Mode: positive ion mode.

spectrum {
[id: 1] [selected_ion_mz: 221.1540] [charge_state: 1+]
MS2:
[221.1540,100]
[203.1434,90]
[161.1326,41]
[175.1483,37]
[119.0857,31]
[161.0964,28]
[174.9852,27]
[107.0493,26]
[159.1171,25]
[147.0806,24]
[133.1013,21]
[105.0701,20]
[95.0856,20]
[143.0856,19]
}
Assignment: The ion is C14H21O2+. Elutes at 8.5 min.
Annotated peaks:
- 95.0856: C7H11+
- 105.0701: C8H9+
- 107.0493: C7H7O+
- 119.0857: C9H11+
- 133.1013: C10H13+ (C4H8O2 lost)
- 143.0856: C11H11+ (C3H10O2 lost)
- 147.0806: C10H11O+ (C4H10O lost)
- 159.1171: C12H15+ (C2H6O2 lost)
- 161.0964: C11H13O+ (C3H8O lost)
- 161.1326: C12H17+ (C2H4O2 lost)
- 175.1483: C13H19+ (CH2O2 lost)
- 203.1434: C14H19O+ (H2O lost)
- 221.1540: C14H21O2+ precursor

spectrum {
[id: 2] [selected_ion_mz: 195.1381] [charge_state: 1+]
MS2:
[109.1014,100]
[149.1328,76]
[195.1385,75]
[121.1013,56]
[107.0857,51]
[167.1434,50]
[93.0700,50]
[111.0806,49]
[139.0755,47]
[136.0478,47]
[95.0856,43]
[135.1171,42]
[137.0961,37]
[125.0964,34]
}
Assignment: The ion is C12H19O2+. Elutes at 8.5 min.
Annotated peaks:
- 93.0700: C7H9+
- 95.0856: C7H11+
- 107.0857: C8H11+ (C4H8O2 lost)
- 109.1014: C8H13+ (C4H6O2 lost)
- 111.0806: C7H11O+ (C5H8O lost)
- 121.1013: C9H13+ (C3H6O2 lost)
- 125.0964: C8H13O+ (C4H6O lost)
- 135.1171: C10H15+ (C2H4O2 lost)
- 137.0961: C9H13O+ (C3H6O lost)
- 139.0755: C8H11O2+ (C4H8 lost)
- 149.1328: C11H17+ (CH2O2 lost)
- 167.1434: C11H19O+ (CO lost)
- 195.1385: C12H19O2+ precursor

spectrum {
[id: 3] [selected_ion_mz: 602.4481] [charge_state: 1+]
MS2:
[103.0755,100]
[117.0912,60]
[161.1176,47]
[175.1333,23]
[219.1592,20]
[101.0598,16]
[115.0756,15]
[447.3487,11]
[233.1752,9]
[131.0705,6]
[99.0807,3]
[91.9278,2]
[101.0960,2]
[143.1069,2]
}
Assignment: Ion C29H64NO11+, likely [M+NH4]+ of C29H60O11; structure open. Elutes at 8.5 min.
Annotated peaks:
- 101.0598: C5H9O2+
- 103.0755: C5H11O2+
- 115.0756: C6H11O2+
- 117.0912: C6H13O2+
- 131.0705: C6H11O3+
- 161.1176: C8H17O3+
- 175.1333: C9H19O3+
- 219.1592: C11H23O4+
- 233.1752: C12H25O4+

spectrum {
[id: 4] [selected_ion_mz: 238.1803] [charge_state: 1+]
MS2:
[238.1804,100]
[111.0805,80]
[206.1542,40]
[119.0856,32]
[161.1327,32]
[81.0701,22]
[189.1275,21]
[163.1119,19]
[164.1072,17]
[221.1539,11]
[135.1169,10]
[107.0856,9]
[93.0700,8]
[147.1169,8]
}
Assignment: The ion is C14H24NO2+. Elutes at 8.5 min.
Annotated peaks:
- 81.0701: C6H9+
- 93.0700: C7H9+
- 107.0856: C8H11+
- 111.0805: C7H11O+
- 119.0856: C9H11+
- 135.1169: C10H15+
- 147.1169: C11H15+ (C3H9NO2 lost)
- 161.1327: C12H17+ (C2H7NO2 lost)
- 163.1119: C11H15O+ (C3H9NO lost)
- 164.1072: C10H14NO+ (C4H10O lost)
- 189.1275: C13H17O+ (CH7NO lost)
- 206.1542: C13H20NO+ (CH4O lost)
- 221.1539: C14H21O2+ (NH3 lost)
- 238.1804: C14H24NO2+ precursor

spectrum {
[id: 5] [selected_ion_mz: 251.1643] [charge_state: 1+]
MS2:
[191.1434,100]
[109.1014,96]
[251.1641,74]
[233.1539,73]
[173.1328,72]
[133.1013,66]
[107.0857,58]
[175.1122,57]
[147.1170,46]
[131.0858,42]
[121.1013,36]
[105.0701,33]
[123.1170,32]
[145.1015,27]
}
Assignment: The ion is C15H23O3+. Elutes at 8.6 min.
Annotated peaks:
- 105.0701: C8H9+
- 107.0857: C8H11+
- 109.1014: C8H13+
- 121.1013: C9H13+
- 123.1170: C9H15+
- 131.0858: C10H11+
- 133.1013: C10H13+
- 145.1015: C11H13+
- 147.1170: C11H15+
- 173.1328: C13H17+ (C2H6O3 lost)
- 175.1122: C12H15O+ (C3H8O2 lost)
- 191.1434: C13H19O+ (C2H4O2 lost)
- 233.1539: C15H21O2+ (H2O lost)
- 251.1641: C15H23O3+ precursor

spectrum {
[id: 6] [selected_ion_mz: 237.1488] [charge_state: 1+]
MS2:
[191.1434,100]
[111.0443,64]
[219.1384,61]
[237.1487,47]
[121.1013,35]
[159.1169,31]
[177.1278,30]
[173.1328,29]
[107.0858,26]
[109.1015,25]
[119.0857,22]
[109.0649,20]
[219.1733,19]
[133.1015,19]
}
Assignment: Ion C14H21O3+, likely [M+H]+ of C14H20O3; structure open. Elutes at 8.6 min.
Annotated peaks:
- 107.0858: C8H11+
- 109.0649: C7H9O+
- 109.1015: C8H13+
- 111.0443: C6H7O2+
- 119.0857: C9H11+
- 121.1013: C9H13+
- 133.1015: C10H13+
- 159.1169: C12H15+ (C2H6O3 lost)
- 173.1328: C13H17+ (CH2O2 + H2O lost)
- 177.1278: C12H17O+ (C2H4O2 lost)
- 191.1434: C13H19O+ (CH2O2 lost)
- 219.1384: C14H19O2+ (H2O lost)
- 237.1487: C14H21O3+ precursor

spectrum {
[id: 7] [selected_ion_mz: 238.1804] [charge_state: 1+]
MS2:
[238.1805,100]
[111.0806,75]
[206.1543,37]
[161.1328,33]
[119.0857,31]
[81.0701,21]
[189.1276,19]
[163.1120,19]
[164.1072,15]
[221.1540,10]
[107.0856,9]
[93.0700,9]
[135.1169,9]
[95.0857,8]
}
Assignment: The ion is C14H24NO2+. Elutes at 8.7 min.
Annotated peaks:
- 81.0701: C6H9+
- 93.0700: C7H9+
- 95.0857: C7H11+
- 107.0856: C8H11+
- 111.0806: C7H11O+
- 119.0857: C9H11+
- 135.1169: C10H15+
- 161.1328: C12H17+ (C2H7NO2 lost)
- 163.1120: C11H15O+ (C3H9NO lost)
- 164.1072: C10H14NO+ (C4H10O lost)
- 189.1276: C13H17O+ (CH7NO lost)
- 206.1543: C13H20NO+ (CH4O lost)
- 221.1540: C14H21O2+ (NH3 lost)
- 238.1805: C14H24NO2+ precursor

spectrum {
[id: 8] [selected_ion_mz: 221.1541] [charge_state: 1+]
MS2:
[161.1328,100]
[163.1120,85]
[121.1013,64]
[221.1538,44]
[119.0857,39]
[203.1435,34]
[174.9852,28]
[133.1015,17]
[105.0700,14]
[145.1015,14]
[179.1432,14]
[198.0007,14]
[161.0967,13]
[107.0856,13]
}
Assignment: The ion is C14H21O2+. Elutes at 8.7 min.
Annotated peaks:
- 105.0700: C8H9+
- 107.0856: C8H11+
- 119.0857: C9H11+
- 121.1013: C9H13+
- 133.1015: C10H13+ (C4H8O2 lost)
- 145.1015: C11H13+ (C3H8O2 lost)
- 161.0967: C11H13O+ (C3H8O lost)
- 161.1328: C12H17+ (C2H4O2 lost)
- 163.1120: C11H15O+ (C3H6O lost)
- 179.1432: C12H19O+ (C2H2O lost)
- 203.1435: C14H19O+ (H2O lost)
- 221.1538: C14H21O2+ precursor

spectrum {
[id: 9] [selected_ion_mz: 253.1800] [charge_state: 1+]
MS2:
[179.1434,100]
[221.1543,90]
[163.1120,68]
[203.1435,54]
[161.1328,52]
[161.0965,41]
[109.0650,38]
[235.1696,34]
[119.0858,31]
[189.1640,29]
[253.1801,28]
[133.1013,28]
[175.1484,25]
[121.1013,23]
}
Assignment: Level 3: related to the [M+H]+ ion of Eremofortin B, C=C(C)C1CC2(C)C(=CC1=O)C1OC1C(O)C2C, with +H4 (+4.0313 Da). Formula C15H24O3, [M+H]+. The link is tentative. Elutes at 8.8 min.
Annotated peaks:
- 109.0650: C7H9O+
- 119.0858: C9H11+
- 121.1013: C9H13+
- 133.1013: C10H13+
- 161.1328: C12H17+ (C3H8O3 lost)
- 163.1120: C11H15O+ (C4H10O2 lost)
- 175.1484: C13H19+ (C2H6O3 lost)
- 179.1434: C12H19O+ (C3H6O2 lost)
- 189.1640: C14H21+ (CH2O2 + H2O lost)
- 203.1435: C14H19O+ (CH6O2 lost)
- 221.1543: C14H21O2+ (CH4O lost)
- 235.1696: C15H23O2+ (H2O lost)
- 253.1801: C15H25O3+ precursor

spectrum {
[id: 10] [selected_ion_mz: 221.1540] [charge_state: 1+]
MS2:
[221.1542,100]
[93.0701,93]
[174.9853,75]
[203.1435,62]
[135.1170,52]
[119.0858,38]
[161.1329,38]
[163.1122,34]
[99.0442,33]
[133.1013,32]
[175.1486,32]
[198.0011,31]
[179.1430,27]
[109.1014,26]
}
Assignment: The ion is C14H21O2+. Elutes at 8.8 min.
Annotated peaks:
- 93.0701: C7H9+
- 99.0442: C5H7O2+
- 109.1014: C8H13+
- 119.0858: C9H11+
- 133.1013: C10H13+ (C4H8O2 lost)
- 135.1170: C10H15+ (C4H6O2 lost)
- 161.1329: C12H17+ (C2H4O2 lost)
- 163.1122: C11H15O+ (C3H6O lost)
- 175.1486: C13H19+ (CH2O2 lost)
- 179.1430: C12H19O+ (C2H2O lost)
- 203.1435: C14H19O+ (H2O lost)
- 221.1542: C14H21O2+ precursor

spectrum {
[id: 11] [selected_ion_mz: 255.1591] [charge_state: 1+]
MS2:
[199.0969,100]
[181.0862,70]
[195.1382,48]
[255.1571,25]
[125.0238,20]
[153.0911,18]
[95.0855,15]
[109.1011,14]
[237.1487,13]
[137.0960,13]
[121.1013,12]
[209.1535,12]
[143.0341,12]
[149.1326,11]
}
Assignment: The ion is C14H23O4+. Elutes at 9.0 min.
Annotated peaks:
- 95.0855: C7H11+
- 109.1011: C8H13+
- 121.1013: C9H13+
- 125.0238: C6H5O3+
- 137.0960: C9H13O+
- 143.0341: C6H7O4+
- 149.1326: C11H17+
- 153.0911: C9H13O2+
- 181.0862: C10H13O3+ (C4H10O lost)
- 195.1382: C12H19O2+ (C2H4O2 lost)
- 199.0969: C10H15O4+ (C4H8 lost)
- 209.1535: C13H21O2+ (CH2O2 lost)
- 237.1487: C14H21O3+ (H2O lost)
- 255.1571: C14H23O4+ precursor

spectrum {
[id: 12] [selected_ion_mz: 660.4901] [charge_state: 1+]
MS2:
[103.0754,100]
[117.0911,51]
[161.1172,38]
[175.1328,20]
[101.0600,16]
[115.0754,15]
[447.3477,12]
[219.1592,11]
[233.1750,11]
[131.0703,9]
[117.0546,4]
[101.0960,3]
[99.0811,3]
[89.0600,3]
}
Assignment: Ion C32H70NO12+, likely [M+NH4]+ of C32H66O12; structure open. Elutes at 9.1 min.
Structure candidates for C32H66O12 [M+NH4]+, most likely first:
- CC(O)COC(C)COC(C)COC(C)COC(C)COC(C)COC(C)COC(C)COC(C)COC(C)COCCO (in silico), p=8%
- CC(CO)OCC(C)OCC(C)OCC(C)OCC(C)OCC(C)OCC(C)OCC(C)OCC(C)OCC(C)OCCO (in silico), p=6%
- CCOCC(O)COC(C)COC(C)COC(C)COC(C)COC(C)COC(C)COC(C)COC(C)COC(C)CO, p=4%
- something else, p=82%
Annotated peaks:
- 101.0600: C5H9O2+
- 103.0754: C5H11O2+
- 115.0754: C6H11O2+
- 117.0911: C6H13O2+
- 131.0703: C6H11O3+
- 161.1172: C8H17O3+
- 175.1328: C9H19O3+
- 219.1592: C11H23O4+
- 233.1750: C12H25O4+

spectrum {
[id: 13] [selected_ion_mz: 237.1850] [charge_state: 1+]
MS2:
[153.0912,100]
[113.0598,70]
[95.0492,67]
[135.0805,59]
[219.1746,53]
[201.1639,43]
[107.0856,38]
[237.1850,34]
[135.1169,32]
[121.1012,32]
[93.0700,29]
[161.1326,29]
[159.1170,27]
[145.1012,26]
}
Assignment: The ion is C15H25O2+. Elutes at 9.1 min.
Annotated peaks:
- 93.0700: C7H9+
- 95.0492: C6H7O+
- 107.0856: C8H11+
- 113.0598: C6H9O2+
- 121.1012: C9H13+
- 135.0805: C9H11O+
- 135.1169: C10H15+
- 153.0912: C9H13O2+ (C6H12 lost)
- 159.1170: C12H15+ (C3H10O2 lost)
- 161.1326: C12H17+ (C3H8O2 lost)
- 201.1639: C15H21+ (2 H2O lost)
- 219.1746: C15H23O+ (H2O lost)
- 237.1850: C15H25O2+ precursor

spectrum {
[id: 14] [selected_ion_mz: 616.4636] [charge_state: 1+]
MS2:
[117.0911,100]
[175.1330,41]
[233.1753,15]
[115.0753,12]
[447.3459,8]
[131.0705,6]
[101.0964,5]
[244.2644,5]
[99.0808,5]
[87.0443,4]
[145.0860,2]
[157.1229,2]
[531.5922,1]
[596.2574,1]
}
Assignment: [M+NH4]+ of C30H62O11: PPG (10), CC(O)COC(C)COC(C)COC(C)COC(C)COC(C)COC(C)COC(C)COC(C)COC(C)CO, or an isomer much like it. Class: Organooxygen compounds. Elutes at 9.2 min.
Structure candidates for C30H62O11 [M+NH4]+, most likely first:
- PPG (10), CC(O)COC(C)COC(C)COC(C)COC(C)COC(C)COC(C)COC(C)COC(C)COC(C)CO, p=47%
- CC(O)COC(C)COC(C)COC(C)COC(C)COCC(C)OCC(C)OCC(C)OCC(C)OCC(C)O, p=10%
- something else, p=43%
Annotated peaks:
- 87.0443: C4H7O2+
- 99.0808: C6H11O+
- 101.0964: C6H13O+
- 115.0753: C6H11O2+
- 117.0911: C6H13O2+
- 131.0705: C6H11O3+
- 175.1330: C9H19O3+
- 233.1753: C12H25O4+
- 244.2644: C15H34NO+

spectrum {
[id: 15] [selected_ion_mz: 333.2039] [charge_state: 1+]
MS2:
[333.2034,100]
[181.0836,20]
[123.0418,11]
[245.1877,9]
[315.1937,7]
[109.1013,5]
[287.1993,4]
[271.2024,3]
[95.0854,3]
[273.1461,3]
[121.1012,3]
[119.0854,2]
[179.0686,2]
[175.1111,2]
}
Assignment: Ion C18H30NaO4+, likely [M+Na]+ of C18H30O4; structure open. Elutes at 9.5 min.
Annotated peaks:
- 95.0854: C7H11+
- 109.1013: C8H13+
- 119.0854: C9H11+
- 121.1012: C9H13+
- 123.0418: C5H8NaO2+
- 175.1111: C12H15O+
- 179.0686: C8H12NaO3+
- 181.0836: C8H14NaO3+
- 245.1877: C15H26NaO+ (C3H4O3 lost)
- 271.2024: C17H28NaO+ (CH2O3 lost)
- 273.1461: C15H22NaO3+ (C3H8O lost)
- 287.1993: C17H28NaO2+ (CH2O2 lost)
- 315.1937: C18H28NaO3+ (H2O lost)
- 333.2034: C18H30NaO4+ precursor

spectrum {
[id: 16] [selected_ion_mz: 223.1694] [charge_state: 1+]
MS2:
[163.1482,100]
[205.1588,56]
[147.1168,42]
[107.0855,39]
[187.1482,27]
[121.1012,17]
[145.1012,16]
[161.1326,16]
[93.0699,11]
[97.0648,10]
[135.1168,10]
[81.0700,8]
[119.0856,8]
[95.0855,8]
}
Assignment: The ion is C14H23O2+. Elutes at 9.6 min.
Annotated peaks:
- 81.0700: C6H9+
- 93.0699: C7H9+
- 95.0855: C7H11+
- 97.0648: C6H9O+
- 107.0855: C8H11+
- 119.0856: C9H11+
- 121.1012: C9H13+
- 135.1168: C10H15+ (C4H8O2 lost)
- 145.1012: C11H13+ (C3H10O2 lost)
- 147.1168: C11H15+ (C3H8O2 lost)
- 161.1326: C12H17+ (C2H6O2 lost)
- 163.1482: C12H19+ (C2H4O2 lost)
- 187.1482: C14H19+ (2 H2O lost)
- 205.1588: C14H21O+ (H2O lost)

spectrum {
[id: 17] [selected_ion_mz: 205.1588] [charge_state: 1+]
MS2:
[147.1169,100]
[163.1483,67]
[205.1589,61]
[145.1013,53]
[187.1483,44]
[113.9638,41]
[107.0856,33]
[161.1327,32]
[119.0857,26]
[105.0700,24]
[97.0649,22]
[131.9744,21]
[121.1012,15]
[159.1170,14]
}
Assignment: The ion is C14H21O+. Elutes at 9.6 min.
Annotated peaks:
- 97.0649: C6H9O+
- 105.0700: C8H9+
- 107.0856: C8H11+ (C6H10O lost)
- 119.0857: C9H11+ (C5H10O lost)
- 121.1012: C9H13+ (C5H8O lost)
- 145.1013: C11H13+ (C3H8O lost)
- 147.1169: C11H15+ (C3H6O lost)
- 159.1170: C12H15+ (C2H6O lost)
- 161.1327: C12H17+ (C2H4O lost)
- 163.1483: C12H19+ (C2H2O lost)
- 187.1483: C14H19+ (H2O lost)
- 205.1589: C14H21O+ precursor

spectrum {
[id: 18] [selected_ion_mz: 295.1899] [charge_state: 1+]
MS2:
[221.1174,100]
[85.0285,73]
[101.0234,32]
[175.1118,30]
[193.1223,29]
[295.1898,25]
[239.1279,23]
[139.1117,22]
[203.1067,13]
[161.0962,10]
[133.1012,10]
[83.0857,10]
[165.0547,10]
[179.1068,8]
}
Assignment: Ion C17H27O4+, likely [M+H]+ of C17H26O4; structure open. Elutes at 9.6 min.
Annotated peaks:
- 83.0857: C6H11+
- 85.0285: C4H5O2+
- 101.0234: C4H5O3+
- 133.1012: C10H13+
- 139.1117: C9H15O+
- 161.0962: C11H13O+
- 165.0547: C9H9O3+
- 175.1118: C12H15O+
- 179.1068: C11H15O2+
- 193.1223: C12H17O2+
- 221.1174: C13H17O3+ (C4H10O lost)
- 239.1279: C13H19O4+ (C4H8 lost)
- 295.1898: C17H27O4+ precursor

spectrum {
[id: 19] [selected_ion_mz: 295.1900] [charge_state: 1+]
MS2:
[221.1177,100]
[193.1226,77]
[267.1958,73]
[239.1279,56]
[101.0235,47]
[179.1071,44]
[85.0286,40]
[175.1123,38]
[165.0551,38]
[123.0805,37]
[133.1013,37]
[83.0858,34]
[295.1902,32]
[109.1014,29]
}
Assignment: The ion is C17H27O4+. Elutes at 9.7 min.
Annotated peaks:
- 83.0858: C6H11+
- 85.0286: C4H5O2+
- 101.0235: C4H5O3+
- 109.1014: C8H13+
- 123.0805: C8H11O+
- 133.1013: C10H13+
- 165.0551: C9H9O3+
- 175.1123: C12H15O+
- 179.1071: C11H15O2+
- 193.1226: C12H17O2+
- 221.1177: C13H17O3+ (C4H10O lost)
- 239.1279: C13H19O4+ (C4H8 lost)
- 267.1958: C16H27O3+ (CO lost)
- 295.1902: C17H27O4+ precursor

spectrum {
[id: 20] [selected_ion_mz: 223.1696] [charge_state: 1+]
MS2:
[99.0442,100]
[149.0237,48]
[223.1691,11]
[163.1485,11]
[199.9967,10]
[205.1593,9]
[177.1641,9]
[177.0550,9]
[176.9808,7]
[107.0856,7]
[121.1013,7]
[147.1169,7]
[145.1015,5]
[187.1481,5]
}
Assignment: The ion is C14H23O2+. Elutes at 9.8 min.
Annotated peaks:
- 99.0442: C5H7O2+
- 107.0856: C8H11+
- 121.1013: C9H13+
- 145.1015: C11H13+ (C3H10O2 lost)
- 147.1169: C11H15+ (C3H8O2 lost)
- 163.1485: C12H19+ (C2H4O2 lost)
- 177.1641: C13H21+ (CH2O2 lost)
- 187.1481: C14H19+ (2 H2O lost)
- 205.1593: C14H21O+ (H2O lost)
- 223.1691: C14H23O2+ precursor

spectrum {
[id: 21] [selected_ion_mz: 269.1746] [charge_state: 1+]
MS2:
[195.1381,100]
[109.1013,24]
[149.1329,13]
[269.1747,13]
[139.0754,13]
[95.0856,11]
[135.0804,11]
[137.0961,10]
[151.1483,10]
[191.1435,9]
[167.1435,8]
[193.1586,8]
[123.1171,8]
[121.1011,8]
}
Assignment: The ion is C15H25O4+. Elutes at 9.8 min.
Annotated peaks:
- 95.0856: C7H11+
- 109.1013: C8H13+
- 121.1011: C9H13+
- 123.1171: C9H15+
- 135.0804: C9H11O+
- 137.0961: C9H13O+
- 139.0754: C8H11O2+
- 149.1329: C11H17+
- 151.1483: C11H19+
- 167.1435: C11H19O+
- 191.1435: C13H19O+ (C2H6O3 lost)
- 193.1586: C13H21O+ (C2H4O3 lost)
- 195.1381: C12H19O2+ (C3H6O2 lost)
- 269.1747: C15H25O4+ precursor

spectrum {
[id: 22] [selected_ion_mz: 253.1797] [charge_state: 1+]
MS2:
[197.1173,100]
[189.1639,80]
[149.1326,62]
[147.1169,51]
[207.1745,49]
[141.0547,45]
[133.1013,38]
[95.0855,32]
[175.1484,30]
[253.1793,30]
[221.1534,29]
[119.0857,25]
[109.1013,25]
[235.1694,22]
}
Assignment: Ion C15H25O3+, likely [M+H]+ of C15H24O3; structure open. Elutes at 9.9 min.
Annotated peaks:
- 95.0855: C7H11+
- 109.1013: C8H13+
- 119.0857: C9H11+
- 133.1013: C10H13+
- 141.0547: C7H9O3+
- 147.1169: C11H15+
- 149.1326: C11H17+
- 175.1484: C13H19+ (C2H6O3 lost)
- 189.1639: C14H21+ (CH2O2 + H2O lost)
- 197.1173: C11H17O3+ (C4H8 lost)
- 207.1745: C14H23O+ (CH2O2 lost)
- 221.1534: C14H21O2+ (CH4O lost)
- 235.1694: C15H23O2+ (H2O lost)
- 253.1793: C15H25O3+ precursor

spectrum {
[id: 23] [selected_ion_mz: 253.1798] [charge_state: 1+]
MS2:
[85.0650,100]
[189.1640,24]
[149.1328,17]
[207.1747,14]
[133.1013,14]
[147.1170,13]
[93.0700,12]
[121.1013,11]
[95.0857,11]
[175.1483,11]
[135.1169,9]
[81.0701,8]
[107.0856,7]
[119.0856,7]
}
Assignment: Ion C15H25O3+, likely [M+H]+ of C15H24O3; structure open. Elutes at 10.2 min.
Annotated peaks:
- 81.0701: C6H9+
- 85.0650: C5H9O+
- 93.0700: C7H9+
- 95.0857: C7H11+
- 107.0856: C8H11+
- 119.0856: C9H11+
- 121.1013: C9H13+
- 133.1013: C10H13+
- 135.1169: C10H15+
- 147.1170: C11H15+
- 149.1328: C11H17+
- 175.1483: C13H19+ (C2H6O3 lost)
- 189.1640: C14H21+ (CH2O2 + H2O lost)
- 207.1747: C14H23O+ (CH2O2 lost)

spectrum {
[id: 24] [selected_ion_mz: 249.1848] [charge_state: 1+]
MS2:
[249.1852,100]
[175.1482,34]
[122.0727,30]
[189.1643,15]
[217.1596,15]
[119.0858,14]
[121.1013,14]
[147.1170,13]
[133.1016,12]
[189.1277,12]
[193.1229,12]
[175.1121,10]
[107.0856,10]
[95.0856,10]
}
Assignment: The ion is C16H25O2+. Elutes at 10.4 min.
Annotated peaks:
- 95.0856: C7H11+
- 107.0856: C8H11+
- 119.0858: C9H11+
- 121.1013: C9H13+
- 122.0727: C8H10O+•
- 133.1016: C10H13+
- 147.1170: C11H15+
- 175.1121: C12H15O+ (C4H10O lost)
- 175.1482: C13H19+ (C3H6O2 lost)
- 189.1277: C13H17O+ (C3H8O lost)
- 189.1643: C14H21+ (C2H4O2 lost)
- 193.1229: C12H17O2+ (C4H8 lost)
- 217.1596: C15H21O+ (CH4O lost)
- 249.1852: C16H25O2+ precursor

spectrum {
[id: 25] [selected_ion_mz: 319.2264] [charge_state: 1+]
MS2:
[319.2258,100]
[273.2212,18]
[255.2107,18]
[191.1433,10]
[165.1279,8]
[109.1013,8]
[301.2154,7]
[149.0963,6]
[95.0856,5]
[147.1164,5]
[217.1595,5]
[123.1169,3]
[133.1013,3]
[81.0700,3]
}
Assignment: The ion is C20H31O3+. Class: Prenol lipids. Elutes at 10.4 min.
Annotated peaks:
- 81.0700: C6H9+
- 95.0856: C7H11+
- 109.1013: C8H13+
- 123.1169: C9H15+
- 133.1013: C10H13+
- 147.1164: C11H15+
- 149.0963: C10H13O+
- 165.1279: C11H17O+
- 191.1433: C13H19O+
- 217.1595: C15H21O+
- 255.2107: C19H27+ (CH2O2 + H2O lost)
- 273.2212: C19H29O+ (CH2O2 lost)
- 301.2154: C20H29O2+ (H2O lost)
- 319.2258: C20H31O3+ precursor

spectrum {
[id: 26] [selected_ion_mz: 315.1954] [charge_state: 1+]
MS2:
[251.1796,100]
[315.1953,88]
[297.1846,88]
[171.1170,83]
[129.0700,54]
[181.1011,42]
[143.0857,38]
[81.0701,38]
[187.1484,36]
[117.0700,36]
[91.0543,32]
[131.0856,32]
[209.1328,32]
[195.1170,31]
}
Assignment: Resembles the [M+H-H2O]+ spectrum of Gitoxigenin (CC12CCC(O)CC1CCC1C2CCC2(C)C(C3=CC(=O)OC3)C(O)CC12O, m/z 373.2373); the precursor differs by -C3H6O. Ion formula C20H27O3+. Treat the relationship as a lead only. Elutes at 10.5 min.
Annotated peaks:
- 81.0701: C6H9+
- 91.0543: C7H7+
- 117.0700: C9H9+
- 129.0700: C10H9+
- 131.0856: C10H11+
- 143.0857: C11H11+
- 171.1170: C13H15+
- 181.1011: C14H13+
- 195.1170: C15H15+
- 209.1328: C16H17+
- 251.1796: C19H23+ (CH2O2 + H2O lost)
- 297.1846: C20H25O2+ (H2O lost)
- 315.1953: C20H27O3+ precursor

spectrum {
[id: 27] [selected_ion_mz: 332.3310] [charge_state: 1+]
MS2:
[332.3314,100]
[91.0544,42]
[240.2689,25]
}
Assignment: [M]+ of C23H42N: Benzyl-dimethyl-tetradecylammonium, CCCCCCCCCCCCCC[N+](C)(C)Cc1ccccc1, or an isomer much like it. Class: Benzene and substituted derivatives. Elutes at 10.7 min.
Structure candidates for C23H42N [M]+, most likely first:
- Benzyl-dimethyl-tetradecylammonium, CCCCCCCCCCCCCC[N+](C)(C)Cc1ccccc1, p=97%
- something else, p=3%
Annotated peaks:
- 91.0544: C7H7+
- 240.2689: C16H34N+ (C7H8 lost)
- 332.3314: C23H42N+ precursor

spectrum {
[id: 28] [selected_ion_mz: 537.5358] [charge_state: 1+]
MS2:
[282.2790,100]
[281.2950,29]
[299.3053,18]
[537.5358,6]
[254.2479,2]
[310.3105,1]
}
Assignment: Ion C34H69N2O2+, likely [M+H]+ of C34H68N2O2; structure open. Class: Fatty Acyls. Elutes at 10.8 min.
Structure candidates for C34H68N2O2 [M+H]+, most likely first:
- N-[2-(hexadecanoylamino)ethyl]hexadecanamide, CCCCCCCCCCCCCCCC(=O)NCCNC(=O)CCCCCCCCCCCCCCC, p=52%
- 2-hexyl-N-[2-(2-hexyldecanoylamino)ethyl]decanamide, CCCCCCCCC(CCCCCC)C(=O)NCCNC(=O)C(CCCCCC)CCCCCCCC, p=4%
- something else, p=44%
Annotated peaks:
- 281.2950: C18H37N2+
- 282.2790: C18H36NO+
- 299.3053: C18H39N2O+
- 537.5358: C34H69N2O2+ precursor

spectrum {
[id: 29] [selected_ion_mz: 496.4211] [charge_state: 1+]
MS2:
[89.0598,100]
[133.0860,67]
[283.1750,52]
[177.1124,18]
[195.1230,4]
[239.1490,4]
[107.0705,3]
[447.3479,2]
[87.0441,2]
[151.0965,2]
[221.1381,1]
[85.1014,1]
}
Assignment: Ion C26H58NO7+, likely [M+NH4]+ of C26H54O7; structure open. Class: Organooxygen compounds. Elutes at 11.2 min.
Structure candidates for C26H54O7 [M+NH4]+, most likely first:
- 3,6,9,12,15,18-Hexaoxadotriacontan-1-ol, CCCCCCCCCCCCCCOCCOCCOCCOCCOCCOCCO, p=30%
- CCCCCCCCCCCCC(C)OCCOCCOCCOCCOCCOCCO (in silico), p=7%
- something else, p=63%
Annotated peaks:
- 195.1230: C8H19O5+
- 283.1750: C12H27O7+

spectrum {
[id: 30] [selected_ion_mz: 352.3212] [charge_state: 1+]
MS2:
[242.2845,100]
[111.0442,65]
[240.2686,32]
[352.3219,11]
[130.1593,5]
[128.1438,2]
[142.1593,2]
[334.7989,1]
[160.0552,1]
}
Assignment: The ion is C22H42NO2+. Elutes at 11.2 min.
Annotated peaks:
- 111.0442: C6H7O2+
- 130.1593: C8H20N+
- 240.2686: C16H34N+
- 242.2845: C16H36N+
- 352.3219: C22H42NO2+ precursor

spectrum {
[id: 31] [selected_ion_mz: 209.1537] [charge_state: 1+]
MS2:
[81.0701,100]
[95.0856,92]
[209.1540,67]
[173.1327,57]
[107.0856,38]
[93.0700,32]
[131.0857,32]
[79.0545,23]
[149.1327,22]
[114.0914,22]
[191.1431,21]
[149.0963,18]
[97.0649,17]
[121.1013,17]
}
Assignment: The ion is C13H21O2+. Elutes at 11.3 min.
Annotated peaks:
- 79.0545: C6H7+
- 81.0701: C6H9+
- 93.0700: C7H9+
- 95.0856: C7H11+
- 97.0649: C6H9O+
- 107.0856: C8H11+
- 121.1013: C9H13+ (C4H8O2 lost)
- 131.0857: C10H11+ (C3H10O2 lost)
- 149.0963: C10H13O+ (C3H8O lost)
- 149.1327: C11H17+ (C2H4O2 lost)
- 173.1327: C13H17+ (2 H2O lost)
- 191.1431: C13H19O+ (H2O lost)
- 209.1540: C13H21O2+ precursor

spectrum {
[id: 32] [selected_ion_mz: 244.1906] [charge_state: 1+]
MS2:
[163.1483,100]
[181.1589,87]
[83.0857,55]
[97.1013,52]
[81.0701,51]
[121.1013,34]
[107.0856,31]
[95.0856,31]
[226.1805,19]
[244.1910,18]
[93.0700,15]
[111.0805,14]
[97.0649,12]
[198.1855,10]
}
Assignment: The ion is C13H26NO3+. Elutes at 11.4 min.
Annotated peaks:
- 81.0701: C6H9+
- 83.0857: C6H11+
- 93.0700: C7H9+
- 95.0856: C7H11+
- 97.0649: C6H9O+
- 97.1013: C7H13+
- 107.0856: C8H11+
- 111.0805: C7H11O+
- 121.1013: C9H13+
- 163.1483: C12H19+ (CH7NO3 lost)
- 181.1589: C12H21O+ (CH5NO2 lost)
- 198.1855: C12H24NO+ (CH2O2 lost)
- 226.1805: C13H24NO2+ (H2O lost)
- 244.1910: C13H26NO3+ precursor

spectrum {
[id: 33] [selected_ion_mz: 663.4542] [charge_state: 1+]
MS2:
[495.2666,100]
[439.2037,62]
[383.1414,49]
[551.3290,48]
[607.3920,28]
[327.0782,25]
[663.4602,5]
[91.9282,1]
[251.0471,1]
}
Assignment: Neutral formula C42H63O4P ([M+H]+); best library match Tris(2,4-di-tert-butylphenyl)phosphate, SMILES CC(C)(C)c1ccc(OP(=O)(Oc2ccc(C(C)(C)C)cc2C(C)(C)C)Oc2ccc(C(C)(C)C)cc2C(C)(C)C)c(C(C)(C)C)c1. No standard was run, so an isomer is possible. Class: Organic acids and derivatives > Organic phosphoric acids and derivatives. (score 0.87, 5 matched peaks). Elutes at 11.5 min.
Annotated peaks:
- 383.1414: C22H24O4P+
- 439.2037: C26H32O4P+
- 495.2666: C30H40O4P+
- 551.3290: C34H48O4P+
- 607.3920: C38H56O4P+ (C4H8 lost)
- 663.4602: C42H64O4P+ precursor

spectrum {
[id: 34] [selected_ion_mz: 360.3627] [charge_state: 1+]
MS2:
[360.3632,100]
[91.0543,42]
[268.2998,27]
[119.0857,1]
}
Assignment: [M]+ of C25H46N: Cetalkonium, CCCCCCCCCCCCCCCC[N+](C)(C)Cc1ccccc1, or an isomer much like it. Class: Benzene and substituted derivatives. Elutes at 12.2 min.
Structure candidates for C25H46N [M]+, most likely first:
- Cetalkonium, CCCCCCCCCCCCCCCC[N+](C)(C)Cc1ccccc1, p=97%
- something else, p=3%
Annotated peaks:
- 91.0543: C7H7+
- 268.2998: C18H38N+ (C7H8 lost)
- 360.3632: C25H46N+ precursor

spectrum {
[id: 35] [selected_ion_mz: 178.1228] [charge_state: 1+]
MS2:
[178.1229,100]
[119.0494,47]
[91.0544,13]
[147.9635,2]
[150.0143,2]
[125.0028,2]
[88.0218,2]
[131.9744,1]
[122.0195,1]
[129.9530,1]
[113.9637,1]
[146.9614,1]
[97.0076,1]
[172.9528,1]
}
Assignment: The ion is C11H16NO+. Elutes at 14.7 min.
Structure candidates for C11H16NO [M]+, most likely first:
- trimethyl(phenacyl)azanium, C[N+](C)(C)CC(=O)c1ccccc1, p=51%
- something else, p=49%
Annotated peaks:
- 91.0544: C7H7+ (C4H9NO lost)
- 119.0494: C8H7O+ (C3H9N lost)
- 178.1229: C11H16NO+ precursor

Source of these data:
Sample origin: Pseudo-nitzschia multiseries
Acquired on: Q-Exactive
Preparation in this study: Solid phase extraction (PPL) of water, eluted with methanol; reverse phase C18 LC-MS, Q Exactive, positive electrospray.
Extract: filtered (DOM)
Material: culture dissolved organic matter
Project: Pseudonitzschia Metabolomes
MassIVE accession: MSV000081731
